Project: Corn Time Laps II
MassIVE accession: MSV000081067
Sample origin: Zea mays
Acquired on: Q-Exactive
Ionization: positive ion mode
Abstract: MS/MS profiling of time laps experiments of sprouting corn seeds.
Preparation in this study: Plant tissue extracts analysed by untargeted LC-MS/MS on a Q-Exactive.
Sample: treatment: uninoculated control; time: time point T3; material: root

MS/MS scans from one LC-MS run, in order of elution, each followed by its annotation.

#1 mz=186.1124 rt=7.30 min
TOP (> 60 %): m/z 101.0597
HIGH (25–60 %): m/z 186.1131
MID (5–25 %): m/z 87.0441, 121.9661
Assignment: Peaks explained: 101.0597 C5H9O2+, 87.0441 C4H7O2+. The ion is C9H16NO3+.

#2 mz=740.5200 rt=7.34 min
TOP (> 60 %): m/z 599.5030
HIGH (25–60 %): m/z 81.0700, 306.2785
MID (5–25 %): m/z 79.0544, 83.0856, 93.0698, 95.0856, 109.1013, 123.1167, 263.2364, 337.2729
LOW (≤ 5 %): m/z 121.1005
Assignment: Fragment formulas: 599.5030 C39H67O4+, 306.2785 C20H36NO+. Lipid: PE 36:4 (C41H74NO8P, [M+H]+).

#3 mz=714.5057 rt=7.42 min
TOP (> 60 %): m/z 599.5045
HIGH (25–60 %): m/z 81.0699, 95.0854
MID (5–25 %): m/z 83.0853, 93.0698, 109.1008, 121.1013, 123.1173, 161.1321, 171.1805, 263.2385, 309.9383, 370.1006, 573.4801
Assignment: Peaks explained: 95.0854 C7H11+, 81.0699 C6H9+. The ion is C39H73NO8P+. Likely class: Glycerophospholipids.

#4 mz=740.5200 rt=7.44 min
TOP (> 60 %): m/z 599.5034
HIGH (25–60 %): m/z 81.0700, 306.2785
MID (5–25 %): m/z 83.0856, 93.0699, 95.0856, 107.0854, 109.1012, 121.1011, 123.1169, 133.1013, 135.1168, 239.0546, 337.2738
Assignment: Assigned ions: 599.5034 C39H67O4+, 337.2738 C21H37O3+, 306.2785 C20H36NO+, 109.1012 C8H13+, 95.0856 C7H11+, 81.0700 C6H9+. Level 3: PE 36:4 | C41H74NO8P | [M+H]+. Only the total of carbons and double bonds is known.

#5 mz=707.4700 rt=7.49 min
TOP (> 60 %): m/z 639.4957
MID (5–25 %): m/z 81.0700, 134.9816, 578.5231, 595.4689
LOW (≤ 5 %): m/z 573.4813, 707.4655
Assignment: No annotation.

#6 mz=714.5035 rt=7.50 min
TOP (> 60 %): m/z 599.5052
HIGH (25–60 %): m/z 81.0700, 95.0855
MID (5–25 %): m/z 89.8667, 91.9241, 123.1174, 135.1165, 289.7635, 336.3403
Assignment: Assigned ions: 123.1174 C9H15+, 95.0855 C7H11+, 81.0700 C6H9+. The ion is C39H73NO8P+.

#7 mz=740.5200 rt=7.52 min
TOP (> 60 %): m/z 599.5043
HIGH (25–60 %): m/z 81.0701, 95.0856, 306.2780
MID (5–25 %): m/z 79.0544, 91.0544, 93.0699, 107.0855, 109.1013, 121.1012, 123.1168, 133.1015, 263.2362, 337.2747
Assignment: Fragment formulas: 599.5043 C39H67O4+, 337.2747 C21H37O3+, 306.2780 C20H36NO+, 109.1013 C8H13+, 95.0856 C7H11+, 81.0701 C6H9+. Fragments are those of a phosphatidylethanolamine. Mass fits PE 36:4, C41H74NO8P, as [M+H]+.

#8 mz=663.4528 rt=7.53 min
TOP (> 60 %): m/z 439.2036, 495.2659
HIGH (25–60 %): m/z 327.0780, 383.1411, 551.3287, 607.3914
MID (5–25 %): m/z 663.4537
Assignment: Fragments: 607.3914 C38H56O4P+, 551.3287 C34H48O4P+, 495.2659 C30H40O4P+, 439.2036 C26H32O4P+, 383.1411 C22H24O4P+. Putatively Tris(2,4-di-tert-butylphenyl)phosphate (C42H63O4P, [M+H]+): C(C)(C)(C)c1ccc(OP(=O)(Oc2ccc(C(C)(C)C)cc2C(C)(C)C)Oc2ccc(C(C)(C)C)cc2C(C)(C)C)c(C(C)(C)C)c1 Regioisomers cannot be ruled out by MS2.

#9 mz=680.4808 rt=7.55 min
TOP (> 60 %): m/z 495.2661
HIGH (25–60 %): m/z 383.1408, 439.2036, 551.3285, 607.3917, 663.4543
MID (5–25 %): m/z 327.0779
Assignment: Fragment formulas: 607.3917 C38H56O4P+, 495.2661 C30H40O4P+. [M+NH4]+ of C42H63O4P: Tris(2,4-di-tert-butylphenyl)phosphate, CC(C)(C)c1ccc(OP(=O)(Oc2ccc(C(C)(C)C)cc2C(C)(C)C)Oc2ccc(C(C)(C)C)cc2C(C)(C)C)c(C(C)(C)C)c1, or an isomer much like it.
Ranked candidates for C42H63O4P [M+NH4]+: Tris(2,4-di-tert-butylphenyl)phosphate, CC(C)(C)c1ccc(OP(=O)(Oc2ccc(C(C)(C)C)cc2C(C)(C)C)Oc2ccc(C(C)(C)C)cc2C(C)(C)C)c(C(C)(C)C)c1, p=42%; other, p=58%

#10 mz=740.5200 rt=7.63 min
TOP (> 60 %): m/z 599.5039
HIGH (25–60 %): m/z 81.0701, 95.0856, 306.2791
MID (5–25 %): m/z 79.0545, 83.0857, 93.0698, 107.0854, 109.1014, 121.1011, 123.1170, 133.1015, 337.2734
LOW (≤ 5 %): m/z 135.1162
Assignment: Main product ions: 599.5039 C39H67O4+, 95.0856 C7H11+, 81.0701 C6H9+. [M+H]+ of PE 36:4, C41H74NO8P (rule-based lipid annotation). Only the total of carbons and double bonds is known.

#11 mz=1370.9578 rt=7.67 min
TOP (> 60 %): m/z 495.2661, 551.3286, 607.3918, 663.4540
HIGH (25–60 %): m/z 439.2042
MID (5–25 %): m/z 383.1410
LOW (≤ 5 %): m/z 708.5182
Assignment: Unknown.

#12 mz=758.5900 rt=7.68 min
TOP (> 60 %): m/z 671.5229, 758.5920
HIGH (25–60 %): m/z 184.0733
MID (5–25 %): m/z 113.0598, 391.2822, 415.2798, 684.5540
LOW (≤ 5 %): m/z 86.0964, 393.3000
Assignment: Fragment formulas: 684.5540 C43H74NO5+, 671.5229 C42H71O6+, 393.3000 C24H41O4+, 113.0598 C6H9O2+. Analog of DGTS 34:6; mass difference +30.0470, +C2H6. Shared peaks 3, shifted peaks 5. Likely C46H79NO7, observed as [M+H]+. The formula is firmer than the structure.
